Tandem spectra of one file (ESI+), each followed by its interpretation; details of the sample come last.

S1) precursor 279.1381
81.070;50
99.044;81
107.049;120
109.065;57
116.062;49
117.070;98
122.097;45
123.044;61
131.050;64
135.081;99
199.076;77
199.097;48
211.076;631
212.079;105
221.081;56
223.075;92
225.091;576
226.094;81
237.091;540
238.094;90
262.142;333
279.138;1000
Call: The ion is C19H19O2+. Estimated probability 0.97. It comes off at 198 s.
Peaks: m/z 81.070 C6H9+ | m/z 99.044 C5H7O2+ | m/z 107.049 C7H7O+ | m/z 109.065 C7H9O+ | m/z 117.070 C9H9+ | m/z 123.044 C7H7O2+ | m/z 131.050 C9H7O+ | m/z 135.081 C9H11O+ | m/z 199.076 C13H11O2+ | m/z 211.076 C14H11O2+ | m/z 223.075 C15H11O2+ | m/z 225.091 C15H13O2+ | m/z 237.091 C16H13O2+ | m/z 279.138 C19H19O2+ (precursor)

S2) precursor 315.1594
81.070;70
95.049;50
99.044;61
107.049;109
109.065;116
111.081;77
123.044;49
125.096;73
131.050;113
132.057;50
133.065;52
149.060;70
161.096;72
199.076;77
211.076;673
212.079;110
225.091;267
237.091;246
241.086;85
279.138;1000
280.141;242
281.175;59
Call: The ion is C19H23O4+. Estimated probability 1.00. It comes off at 198 s.
Peaks: m/z 81.070 C6H9+ | m/z 95.049 C6H7O+ | m/z 99.044 C5H7O2+ | m/z 107.049 C7H7O+ | m/z 109.065 C7H9O+ | m/z 111.081 C7H11O+ | m/z 123.044 C7H7O2+ | m/z 125.096 C8H13O+ | m/z 131.050 C9H7O+ | m/z 133.065 C9H9O+ | m/z 149.060 C9H9O2+ | m/z 161.096 C11H13O+ | m/z 199.076 C13H11O2+ | m/z 211.076 C14H11O2+ | m/z 225.091 C15H13O2+ | m/z 237.091 C16H13O2+ | m/z 241.086 C15H13O3+ | m/z 279.138 C19H19O2+

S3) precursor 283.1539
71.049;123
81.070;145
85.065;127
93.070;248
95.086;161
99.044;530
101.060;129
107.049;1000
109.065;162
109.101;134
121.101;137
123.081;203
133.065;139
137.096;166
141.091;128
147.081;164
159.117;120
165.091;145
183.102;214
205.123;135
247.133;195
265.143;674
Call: The ion is C15H23O5+. Estimated probability 1.00. It comes off at 203 s.
Peaks: m/z 71.049 C4H7O+ | m/z 81.070 C6H9+ | m/z 85.065 C5H9O+ | m/z 93.070 C7H9+ | m/z 95.086 C7H11+ | m/z 99.044 C5H7O2+ | m/z 101.060 C5H9O2+ | m/z 107.049 C7H7O+ | m/z 109.065 C7H9O+ | m/z 109.101 C8H13+ | m/z 121.101 C9H13+ | m/z 123.081 C8H11O+ | m/z 133.065 C9H9O+ | m/z 137.096 C9H13O+ | m/z 141.091 C8H13O2+ | m/z 147.081 C10H11O+ | m/z 159.117 C12H15+ | m/z 165.091 C10H13O2+ | m/z 183.102 C10H15O3+ | m/z 205.123 C13H17O2+ | m/z 247.133 C15H19O3+ | m/z 265.143 C15H21O4+

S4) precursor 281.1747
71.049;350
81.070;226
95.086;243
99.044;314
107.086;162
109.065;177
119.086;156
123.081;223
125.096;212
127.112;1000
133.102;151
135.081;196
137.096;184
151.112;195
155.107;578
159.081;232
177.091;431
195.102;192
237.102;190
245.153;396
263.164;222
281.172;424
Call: The ion is C16H25O4+. Estimated probability 0.99. It comes off at 214 s.
Peaks: m/z 71.049 C4H7O+ | m/z 81.070 C6H9+ | m/z 95.086 C7H11+ | m/z 99.044 C5H7O2+ | m/z 107.086 C8H11+ | m/z 109.065 C7H9O+ | m/z 119.086 C9H11+ | m/z 123.081 C8H11O+ | m/z 125.096 C8H13O+ | m/z 127.112 C8H15O+ | m/z 133.102 C10H13+ | m/z 135.081 C9H11O+ | m/z 137.096 C9H13O+ | m/z 151.112 C10H15O+ | m/z 155.107 C9H15O2+ | m/z 177.091 C11H13O2+ | m/z 195.102 C11H15O3+ | m/z 245.153 C16H21O2+ | m/z 263.164 C16H23O3+ | m/z 281.172 C16H25O4+ (precursor)

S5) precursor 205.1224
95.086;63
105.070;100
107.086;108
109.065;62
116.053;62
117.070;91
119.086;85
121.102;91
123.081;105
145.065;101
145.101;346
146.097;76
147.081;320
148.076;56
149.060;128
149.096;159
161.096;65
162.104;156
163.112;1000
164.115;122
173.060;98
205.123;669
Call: The ion is C13H17O2+. Estimated probability 1.00. It comes off at 215 s.
Peaks: m/z 95.086 C7H11+ | m/z 105.070 C8H9+ | m/z 107.086 C8H11+ | m/z 109.065 C7H9O+ | m/z 117.070 C9H9+ | m/z 119.086 C9H11+ | m/z 121.102 C9H13+ | m/z 123.081 C8H11O+ | m/z 145.065 C10H9O+ | m/z 145.101 C11H13+ | m/z 147.081 C10H11O+ | m/z 149.060 C9H9O2+ | m/z 149.096 C10H13O+ | m/z 161.096 C11H13O+ | m/z 162.104 C11H14O+• | m/z 163.112 C11H15O+ | m/z 205.123 C13H17O2+ (precursor)

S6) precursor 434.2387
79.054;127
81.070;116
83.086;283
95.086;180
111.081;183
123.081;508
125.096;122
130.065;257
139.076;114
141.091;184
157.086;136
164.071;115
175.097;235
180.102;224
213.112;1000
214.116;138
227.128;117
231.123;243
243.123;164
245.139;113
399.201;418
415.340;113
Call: The ion is C20H36NO9+. Estimated probability 0.99. It comes off at 218 s.
Peaks: m/z 79.054 C6H7+ | m/z 81.070 C6H9+ | m/z 83.086 C6H11+ | m/z 95.086 C7H11+ | m/z 111.081 C7H11O+ | m/z 123.081 C8H11O+ | m/z 125.096 C8H13O+ | m/z 139.076 C8H11O2+ | m/z 141.091 C8H13O2+ | m/z 157.086 C8H13O3+ | m/z 164.071 C9H10NO2+ | m/z 175.097 C8H15O4+ | m/z 180.102 C10H14NO2+ | m/z 213.112 C11H17O4+ | m/z 227.128 C12H19O4+ | m/z 231.123 C11H19O5+ | m/z 243.123 C12H19O5+ | m/z 245.139 C12H21O5+ | m/z 399.201 C20H31O8+

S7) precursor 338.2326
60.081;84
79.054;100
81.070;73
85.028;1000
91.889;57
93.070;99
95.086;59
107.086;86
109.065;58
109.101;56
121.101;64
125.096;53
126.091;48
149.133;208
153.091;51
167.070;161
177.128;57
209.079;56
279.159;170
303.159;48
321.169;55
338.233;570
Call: Fragments are those of a acylcarnitine. Mass fits CAR 12:3, C19H31NO4, as [M+H]+. It comes off at 222 s.
Peaks: m/z 60.081 C3H10N+ | m/z 79.054 C6H7+ | m/z 81.070 C6H9+ | m/z 85.028 C4H5O2+ | m/z 93.070 C7H9+ | m/z 95.086 C7H11+ | m/z 107.086 C8H11+ | m/z 109.065 C7H9O+ | m/z 109.101 C8H13+ | m/z 121.101 C9H13+ | m/z 125.096 C8H13O+ | m/z 126.091 C7H12NO+ | m/z 149.133 C11H17+ | m/z 153.091 C9H13O2+ | m/z 167.070 C9H11O3+ | m/z 177.128 C12H17O+ | m/z 279.159 C16H23O4+ | m/z 338.233 C19H32NO4+ (precursor)

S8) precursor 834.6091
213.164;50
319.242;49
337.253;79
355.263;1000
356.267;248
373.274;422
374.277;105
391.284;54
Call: The ion is C48H84NO10+. Estimated probability 0.95. It comes off at 227 s.
Peaks: m/z 213.164 C16H21+ | m/z 319.242 C24H31+ | m/z 337.253 C24H33O+ | m/z 355.263 C24H35O2+ | m/z 373.274 C24H37O3+ | m/z 391.284 C24H39O4+

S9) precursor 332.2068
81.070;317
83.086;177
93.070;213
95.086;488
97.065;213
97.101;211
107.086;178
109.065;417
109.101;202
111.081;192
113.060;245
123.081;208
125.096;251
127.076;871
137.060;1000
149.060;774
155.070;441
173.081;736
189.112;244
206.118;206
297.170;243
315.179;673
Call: Ion C16H30NO6+, likely [M+NH4]+ of C16H26O6; structure open. Estimated probability 0.91. It comes off at 237 s.
Peaks: m/z 81.070 C6H9+ | m/z 83.086 C6H11+ | m/z 93.070 C7H9+ | m/z 95.086 C7H11+ | m/z 97.065 C6H9O+ | m/z 97.101 C7H13+ | m/z 107.086 C8H11+ | m/z 109.065 C7H9O+ | m/z 109.101 C8H13+ | m/z 111.081 C7H11O+ | m/z 113.060 C6H9O2+ | m/z 123.081 C8H11O+ | m/z 125.096 C8H13O+ | m/z 127.076 C7H11O2+ | m/z 137.060 C8H9O2+ | m/z 149.060 C9H9O2+ | m/z 155.070 C8H11O3+ | m/z 173.081 C8H13O4+ | m/z 189.112 C9H17O4+ | m/z 297.170 C16H25O5+

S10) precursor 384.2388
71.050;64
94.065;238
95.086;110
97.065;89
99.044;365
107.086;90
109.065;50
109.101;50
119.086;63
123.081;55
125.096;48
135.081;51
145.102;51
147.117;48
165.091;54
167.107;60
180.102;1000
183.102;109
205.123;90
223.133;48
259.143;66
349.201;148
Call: The ion is C20H34NO6+. Estimated probability 0.93. It comes off at 244 s.
Peaks: m/z 71.050 C4H7O+ | m/z 95.086 C7H11+ | m/z 97.065 C6H9O+ | m/z 99.044 C5H7O2+ | m/z 107.086 C8H11+ | m/z 109.065 C7H9O+ | m/z 109.101 C8H13+ | m/z 119.086 C9H11+ | m/z 123.081 C8H11O+ | m/z 125.096 C8H13O+ | m/z 135.081 C9H11O+ | m/z 145.102 C11H13+ | m/z 147.117 C11H15+ | m/z 165.091 C10H13O2+ | m/z 167.107 C10H15O2+ | m/z 180.102 C10H14NO2+ | m/z 183.102 C10H15O3+ | m/z 205.123 C13H17O2+ | m/z 223.133 C13H19O3+ | m/z 349.201 C20H29O5+

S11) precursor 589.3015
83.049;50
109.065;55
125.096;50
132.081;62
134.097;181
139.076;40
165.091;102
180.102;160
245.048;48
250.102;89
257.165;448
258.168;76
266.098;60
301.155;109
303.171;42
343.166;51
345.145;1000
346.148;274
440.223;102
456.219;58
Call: Ion C33H41N4O6+, likely [M+H]+ of C33H40N4O6; structure open. Class: Tetrapyrroles and derivatives. Estimated probability 0.92. It comes off at 247 s.
Peaks: m/z 83.049 C5H7O+ | m/z 109.065 C7H9O+ | m/z 125.096 C8H13O+ | m/z 132.081 C9H10N+ | m/z 134.097 C9H12N+ | m/z 139.076 C8H11O2+ | m/z 165.091 C10H13O2+ | m/z 180.102 C10H14NO2+ | m/z 257.165 C16H21N2O+ | m/z 266.098 C20H12N+ | m/z 301.155 C17H21N2O3+ | m/z 303.171 C17H23N2O3+ | m/z 343.166 C19H23N2O4+ | m/z 345.145 C18H21N2O5+ | m/z 440.223 C29H30NO3+
Structure candidates for C33H40N4O6 [M+H]+, most likely first: C=CC1=C(C)C(=O)NC1Cc1[nH]c(Cc2[nH]c3c(c2C)C(=O)CC3=C2NC(C(=O)O)C(C)C2CCC(=O)O)c(CC)c1C 33% | C=CC1=C(C)C(=O)NC1Cc1[nH]c(Cc2[nH]c3c(c2C)C(=O)CC3=C2NC(CC(=O)O)C(C)C2CC(=O)O)c(CC)c1C 8% | CC=C1C(Cc2[nH]c(Cc3[nH]c(CC4=NC(=O)C(CC)=C4C)c(C)c3CCC(=O)O)c(CCC(=O)O)c2C)=NC(=O)C1C 6% | not listed 53%

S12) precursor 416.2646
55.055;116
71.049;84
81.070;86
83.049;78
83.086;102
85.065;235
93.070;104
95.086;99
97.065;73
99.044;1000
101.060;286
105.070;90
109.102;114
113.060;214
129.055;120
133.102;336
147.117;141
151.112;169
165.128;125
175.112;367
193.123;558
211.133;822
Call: The ion is C21H38NO7+. Estimated probability 0.98. It comes off at 257 s.
Peaks: m/z 55.055 C4H7+ | m/z 71.049 C4H7O+ | m/z 81.070 C6H9+ | m/z 83.049 C5H7O+ | m/z 83.086 C6H11+ | m/z 85.065 C5H9O+ | m/z 93.070 C7H9+ | m/z 95.086 C7H11+ | m/z 97.065 C6H9O+ | m/z 99.044 C5H7O2+ | m/z 101.060 C5H9O2+ | m/z 105.070 C8H9+ | m/z 109.102 C8H13+ | m/z 113.060 C6H9O2+ | m/z 129.055 C6H9O3+ | m/z 133.102 C10H13+ | m/z 147.117 C11H15+ | m/z 151.112 C10H15O+ | m/z 165.128 C11H17O+ | m/z 175.112 C12H15O+ | m/z 193.123 C12H17O2+ | m/z 211.133 C12H19O3+

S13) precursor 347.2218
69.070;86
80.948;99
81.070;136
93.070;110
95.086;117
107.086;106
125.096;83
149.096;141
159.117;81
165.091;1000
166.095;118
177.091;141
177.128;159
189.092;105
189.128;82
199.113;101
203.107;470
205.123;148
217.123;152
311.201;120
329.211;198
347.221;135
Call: The ion is C21H31O4+. Estimated probability 1.00. It comes off at 285 s.
Peaks: m/z 69.070 C5H9+ | m/z 81.070 C6H9+ | m/z 93.070 C7H9+ | m/z 95.086 C7H11+ | m/z 107.086 C8H11+ | m/z 125.096 C8H13O+ | m/z 149.096 C10H13O+ | m/z 159.117 C12H15+ | m/z 165.091 C10H13O2+ | m/z 177.091 C11H13O2+ | m/z 177.128 C12H17O+ | m/z 189.092 C12H13O2+ | m/z 189.128 C13H17O+ | m/z 199.113 C14H15O+ | m/z 203.107 C13H15O2+ | m/z 205.123 C13H17O2+ | m/z 217.123 C14H17O2+ | m/z 311.201 C21H27O2+ | m/z 329.211 C21H29O3+ | m/z 347.221 C21H31O4+ (precursor)

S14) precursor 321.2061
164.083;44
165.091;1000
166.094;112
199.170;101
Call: [M+H]+ of C19H28O4. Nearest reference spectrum 5'-Carboxy-alpha-chromanol, Cc1c(C)c2c(c(C)c1O)CCC(C)(CCCC(C)C(=O)O)O2; the fit is partial, so an isomer is as likely. Belongs to Benzopyrans. It comes off at 289 s.
Peaks: m/z 165.091 C10H13O2+

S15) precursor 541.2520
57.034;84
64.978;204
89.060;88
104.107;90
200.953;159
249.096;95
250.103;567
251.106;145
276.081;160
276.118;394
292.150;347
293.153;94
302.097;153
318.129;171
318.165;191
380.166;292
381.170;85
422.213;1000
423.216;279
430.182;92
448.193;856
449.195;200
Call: The ion is C33H34FN2O4+. Class: Pyrroles. Estimated probability 1.00. It comes off at 307 s.
Peaks: m/z 57.034 C3H5O+ | m/z 104.107 C5H14NO+ | m/z 250.103 C17H13FN+ | m/z 276.118 C19H15FN+ | m/z 292.150 C20H19FN+ | m/z 318.165 C22H21FN+

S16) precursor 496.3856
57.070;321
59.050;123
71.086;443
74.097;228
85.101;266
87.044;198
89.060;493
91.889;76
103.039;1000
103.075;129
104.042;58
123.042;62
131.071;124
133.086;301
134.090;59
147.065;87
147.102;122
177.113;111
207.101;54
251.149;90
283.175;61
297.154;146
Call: The ion is C25H54NO8+. Class: Carboxylic acids and derivatives. Estimated probability 0.93. It comes off at 367 s.
Peaks: m/z 57.070 C4H9+ | m/z 59.050 C3H7O+ | m/z 71.086 C5H11+ | m/z 85.101 C6H13+ | m/z 87.044 C4H7O2+ | m/z 89.060 C4H9O2+ | m/z 103.039 C4H7O3+ | m/z 103.075 C5H11O2+ | m/z 131.071 C6H11O3+ | m/z 133.086 C6H13O3+ | m/z 147.065 C6H11O4+ | m/z 147.102 C7H15O3+ | m/z 177.113 C8H17O4+ | m/z 207.101 C12H15O3+ | m/z 251.149 C11H23O6+ | m/z 283.175 C12H27O7+ | m/z 297.154 C12H25O8+

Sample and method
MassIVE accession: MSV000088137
